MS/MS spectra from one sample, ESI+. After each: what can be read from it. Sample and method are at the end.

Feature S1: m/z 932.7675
932.7687: 999 = C60H102NO6+ (precursor)
915.7871: 21
915.7465: 27 = C60H99O6+ (NH3 lost)
874.6891: 71 = C56H92NO6+ (C4H10 lost)
859.7481: 34
850.7017: 207 = C55H94O6+•
850.6603: 13
774.6976: 24 = C49H92NO5+
774.6662: 68
659.5917: 14
647.4863: 23
635.5012: 13 = C42H67O4+
633.4915: 13
623.4949: 11
611.5018: 24 = C40H67O4+
599.5117: 22
587.5047: 163 = C38H67O4+
577.5203: 13 = C37H69O4+
Result: The ion is C60H102NO6+. Class: Glycerolipids. Estimated probability 0.93. Elutes at 604 s.

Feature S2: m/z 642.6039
642.6039: 220 = C39H80NO5+ (precursor)
625.5754: 37
607.5649: 999 = C39H75O4+ (H2O + NH3 lost)
369.3365: 59 = C23H45O3+
341.3049: 318 = C21H41O3+
313.2719: 53
Result: Fragments are those of a diacylglycerol. Mass fits DG 18:0_18:0, C39H76O5, as [M+NH4]+. Branching and the place of the chain on the backbone are not determined. Elutes at 532 s.

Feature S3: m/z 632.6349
632.6333: 999 = C42H82NO2+ (precursor)
614.6229: 104 = C42H80NO+ (H2O lost)
602.6227: 27 = C41H80NO+ (CH2O lost)
368.3890: 15
282.2786: 73 = C18H36NO+
264.2685: 447 = C18H34N+
252.2684: 40 = C17H34N+
Result: The ion is C42H82NO2+. Class: Sphingolipids. Estimated probability 1.00. Elutes at 535 s.

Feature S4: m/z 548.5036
548.5038: 537 = C35H66NO3+ (precursor)
531.4777: 218 = C35H63O3+ (NH3 lost)
475.4150: 862 = C31H55O3+ (C4H11N lost)
419.3525: 999 = C27H47O3+
219.1743: 62 = C15H23O+
205.1220: 67 = C13H17O2+
167.0702: 346 = C9H11O3+
163.1118: 112 = C11H15O+
149.0598: 591 = C9H9O2+
107.0497: 243 = C7H7O+
Result: The ion is C35H66NO3+. Class: Fatty Acyls. Estimated probability 1.00. Elutes at 494 s.

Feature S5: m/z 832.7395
832.7275: 999
815.6627: 27
772.5776: 7
759.6137: 9
603.5363: 21 = C39H71O4+
601.5220: 195 = C39H69O4+
575.5005: 99 = C37H67O4+
573.4879: 61 = C37H65O4+
547.4745: 13 = C35H63O4+
547.4529: 9
535.3337: 9
521.4517: 37
88.1130: 112
Result: The ion is C52H98NO6+. Class: Glycerolipids. Estimated probability 0.99. Elutes at 563 s.

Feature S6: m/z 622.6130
622.6120: 254 = C40H80NO3+ (precursor)
604.6028: 999 = C40H78NO2+ (H2O lost)
586.5930: 110 = C40H76NO+ (2 H2O lost)
282.2793: 67 = C18H36NO+
264.2682: 462 = C18H34N+
252.2678: 38
Result: Level 3: Cer 18:1;O2/22:0 | C40H79NO3 | [M+H]+. Elutes at 509 s.

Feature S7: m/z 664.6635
664.6575: 401 = C43H86NO3+ (precursor)
647.6046: 47
647.5485: 95
647.4404: 103
646.6504: 999 = C43H84NO2+ (H2O lost)
629.5312: 330
628.6219: 65
608.4088: 44
608.3858: 71
577.4238: 52
563.4037: 45
552.3435: 52
549.4926: 36
496.2796: 35
495.2691: 34
282.2803: 43 = C18H36NO+
264.2707: 338
252.2690: 44 = C17H34N+
Result: Head-group and chain ions give ceramide: Cer 18:1;O2/25:0, C43H85NO3, [M+H]+. Double-bond positions are not determined. Elutes at 551 s.

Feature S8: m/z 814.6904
814.6865: 999 = C51H92NO6+ (precursor)
812.0856: 10
797.6572: 147
779.6448: 20
599.5013: 77 = C39H67O4+
597.4868: 102 = C39H65O4+
573.4885: 9 = C37H65O4+
571.4705: 16 = C37H63O4+
569.4496: 8
547.4691: 10 = C35H63O4+
545.4563: 14 = C35H61O4+
543.4421: 14 = C35H59O4+
519.4403: 111 = C33H59O4+
517.4261: 148 = C33H57O4+
515.4091: 20 = C33H55O4+
261.2218: 10 = C18H29O+
198.0846: 20
197.0811: 38 = C10H13O4+
Result: Formula only (level 4): ion C51H92NO6+; adduct uncertain. Elutes at 571 s.

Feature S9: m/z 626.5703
626.5717: 630 = C38H76NO5+ (precursor)
609.5471: 61 = C38H73O5+ (NH3 lost)
591.5354: 999 = C38H71O4+ (H2O + NH3 lost)
553.4597: 548
353.3062: 126 = C22H41O3+
341.3059: 84 = C21H41O3+
339.2894: 312 = C21H39O3+
327.2901: 357 = C20H39O3+
325.2729: 81 = C20H37O3+
313.2747: 141 = C19H37O3+
Result: diacylglycerol; DG 35:1; C38H72O5; [M+NH4]+. Sum composition; the individual chains are not resolved. Elutes at 495 s.

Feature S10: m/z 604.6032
604.6041: 999 = C40H78NO2+ (precursor)
586.5928: 80 = C40H76NO+ (H2O lost)
574.6049: 18
282.2770: 54
264.2673: 520 = C18H34N+
252.2653: 34
250.2492: 59
236.2389: 104
Result: The ion is C40H78NO2+. Class: Sphingolipids. Estimated probability 1.00. Elutes at 511 s.

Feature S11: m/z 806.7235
806.7237: 999 = C50H96NO6+ (precursor)
589.5157: 21 = C38H69O4+
577.5195: 181 = C37H69O4+
575.5134: 37
563.5022: 50 = C36H67O4+
561.4911: 65
551.5009: 20 = C35H67O4+
549.4893: 118 = C35H65O4+
547.4756: 78
537.4883: 34 = C34H65O4+
535.4720: 95 = C34H63O4+
533.4572: 118 = C34H61O4+
523.4749: 20 = C33H63O4+
521.4573: 34 = C33H61O4+
519.4473: 24
509.4590: 104 = C32H61O4+
507.4402: 92 = C32H59O4+
495.4426: 19 = C31H59O4+
Result: The ion is C50H96NO6+. Class: Glycerolipids. Estimated probability 1.00. Elutes at 605 s.

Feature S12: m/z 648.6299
648.6274: 282 = C42H82NO3+ (precursor)
630.6177: 999 = C42H80NO2+ (H2O lost)
612.6061: 125 = C42H78NO+ (2 H2O lost)
600.6087: 32
282.2784: 71 = C18H36NO+
264.2682: 441 = C18H34N+
252.2687: 38
Result: ceramide; Cer 18:1;O2/24:1; C42H81NO3; [M+H]+. Elutes at 510 s.

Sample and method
Species: Homo sapiens
Sample: material: plasma
Study: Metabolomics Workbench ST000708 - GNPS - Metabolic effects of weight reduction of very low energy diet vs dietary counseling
